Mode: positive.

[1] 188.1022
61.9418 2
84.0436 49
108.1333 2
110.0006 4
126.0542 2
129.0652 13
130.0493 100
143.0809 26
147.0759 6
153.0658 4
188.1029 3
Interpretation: C7H14N3O3+; most likely C7H13N3O3 as [M+H]+. No structure assigned. Confidence 0.93. Observed at 11.8 min.
Candidates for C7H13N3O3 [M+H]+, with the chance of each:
- CC(=N)NC(=O)CCC(N)C(=O)O (in silico), p=0.11
- C=C(N)NC(CCC(N)=O)C(=O)O (in silico), p=0.06
- not listed, p=0.83
Peaks:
- m/z 84.0436 C4H6NO+
- m/z 129.0652 C5H9N2O2+
- m/z 130.0493 C5H8NO3+
- m/z 143.0809 C6H11N2O2+
- m/z 147.0759 C5H11N2O3+
- m/z 153.0658 C7H9N2O2+
- m/z 188.1029 C7H14N3O3+ (precursor)

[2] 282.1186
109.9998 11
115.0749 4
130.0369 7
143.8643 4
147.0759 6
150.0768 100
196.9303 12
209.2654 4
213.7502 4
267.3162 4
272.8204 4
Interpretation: The ion is C11H16N5O4+. Confidence 0.97. Observed at 12.6 min.
Peaks:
- m/z 147.0759 C5H11N2O3+
- m/z 150.0768 C6H8N5+

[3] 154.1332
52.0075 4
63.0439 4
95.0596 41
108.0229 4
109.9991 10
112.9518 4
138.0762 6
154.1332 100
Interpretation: C8H16N3+; most likely C8H15N3 as [M+H]+. No structure assigned. Confidence 0.94. Observed at 10.0 min.
Peaks:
- m/z 95.0596 C5H7N2+
- m/z 154.1332 C8H16N3+ (precursor)

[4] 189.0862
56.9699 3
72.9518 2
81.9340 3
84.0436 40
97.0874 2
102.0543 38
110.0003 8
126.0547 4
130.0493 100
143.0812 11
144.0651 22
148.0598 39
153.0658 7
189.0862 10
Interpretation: The ion is C7H13N2O4+. Confidence 1.00. Observed at 11.3 min.
Peaks:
- m/z 84.0436 C4H6NO+
- m/z 102.0543 C4H8NO2+
- m/z 130.0493 C5H8NO3+
- m/z 143.0812 C6H11N2O2+
- m/z 144.0651 C6H10NO3+
- m/z 148.0598 C5H10NO4+
- m/z 153.0658 C7H9N2O2+
- m/z 189.0862 C7H13N2O4+ (precursor)

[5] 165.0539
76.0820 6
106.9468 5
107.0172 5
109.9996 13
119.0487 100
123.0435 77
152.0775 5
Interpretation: The ion is C9H9O3+. Confidence 0.96. Observed at 10.4 min.
Peaks:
- m/z 119.0487 C8H7O+
- m/z 123.0435 C7H7O2+

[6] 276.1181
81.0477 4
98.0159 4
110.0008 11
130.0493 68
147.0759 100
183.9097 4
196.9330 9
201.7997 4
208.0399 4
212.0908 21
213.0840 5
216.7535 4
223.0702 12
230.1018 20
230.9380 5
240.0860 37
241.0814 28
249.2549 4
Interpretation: The ion is C10H18N3O6+. Confidence 1.00. Observed at 12.9 min.
Peaks:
- m/z 130.0493 C5H8NO3+
- m/z 147.0759 C5H11N2O3+
- m/z 223.0702 C10H11N2O4+
- m/z 241.0814 C10H13N2O5+

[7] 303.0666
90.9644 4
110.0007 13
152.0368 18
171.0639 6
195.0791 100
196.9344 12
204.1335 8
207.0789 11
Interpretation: PIPES, O=S(=O)(O)CCN1CCN(CCS(=O)(=O)O)CC1; C8H18N2O6S2, [M+H]+. No standard was run. Confidence 0.91. Observed at 11.8 min.
Candidates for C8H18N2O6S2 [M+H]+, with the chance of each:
- PIPES, O=S(=O)(O)CCN1CCN(CCS(=O)(=O)O)CC1, p=0.91
- not listed, p=0.09
Peaks:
- m/z 152.0368 C4H10NO3S+
- m/z 195.0791 C6H15N2O3S+
- m/z 207.0789 C7H15N2O3S+

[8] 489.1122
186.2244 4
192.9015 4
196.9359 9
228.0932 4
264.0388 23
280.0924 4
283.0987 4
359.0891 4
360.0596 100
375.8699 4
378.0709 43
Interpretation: The ion is C14H27N4O11P2+. Confidence 1.00. Observed at 13.1 min.
Peaks:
- m/z 378.0709 C10H22NO10P2+

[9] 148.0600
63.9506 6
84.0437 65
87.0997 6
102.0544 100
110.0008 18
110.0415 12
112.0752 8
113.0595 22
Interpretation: C5H10NO4+; most likely C5H9NO4 as [M+H]+. No structure assigned. Confidence 0.97. Observed at 12.0 min.
Candidates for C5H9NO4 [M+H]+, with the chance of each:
- glutamic acid, NC(CCC(=O)O)C(=O)O, p=0.30
- threo-beta-Methylaspartic acid, CC(C(=O)O)C(N)C(=O)O, p=0.08
- 4-Hydroxyglutamate semialdehyde, NC(CC(O)C=O)C(=O)O, p=0.06
- not listed, p=0.56
Peaks:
- m/z 84.0437 C4H6NO+
- m/z 102.0544 C4H8NO2+

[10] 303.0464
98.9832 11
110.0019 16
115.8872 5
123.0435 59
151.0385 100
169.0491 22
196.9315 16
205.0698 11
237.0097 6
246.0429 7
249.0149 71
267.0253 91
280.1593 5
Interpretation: C8H16O10P+; most likely C8H15O10P as [M+H]+. No structure assigned. Confidence 0.96. Observed at 14.0 min.
Candidates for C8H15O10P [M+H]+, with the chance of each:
- O=C(O)CC1OC(COP(=O)(O)O)C(O)C(O)C1O, p=0.09
- O=C(O)C(=O)CC(O)CC(O)C(O)COP(=O)(O)O (in silico), p=0.04
- not listed, p=0.87
Peaks:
- m/z 98.9832 H4O4P+
- m/z 123.0435 C7H7O2+
- m/z 151.0385 C8H7O3+
- m/z 205.0698 C8H13O6+
- m/z 249.0149 C8H10O7P+
- m/z 267.0253 C8H12O8P+

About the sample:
Source: Schizosaccharomyces pombe
Mass spectrometer: LTQ Orbitrap Classic (Thermo Scientific)
Preparation in this study: Cell extracts analysed by HILIC (ZIC-pHILIC 150x2.1 mm, 5 um) on an LTQ Orbitrap with electrospray, positive mode, m/z 100-1000.
Material: cell extract
Title: MetaboLights MTBLS316 - GNPS Specific biomarkers for stochastic division patterns and starvation-induced quiescence under limited glucose levels in fission yeast
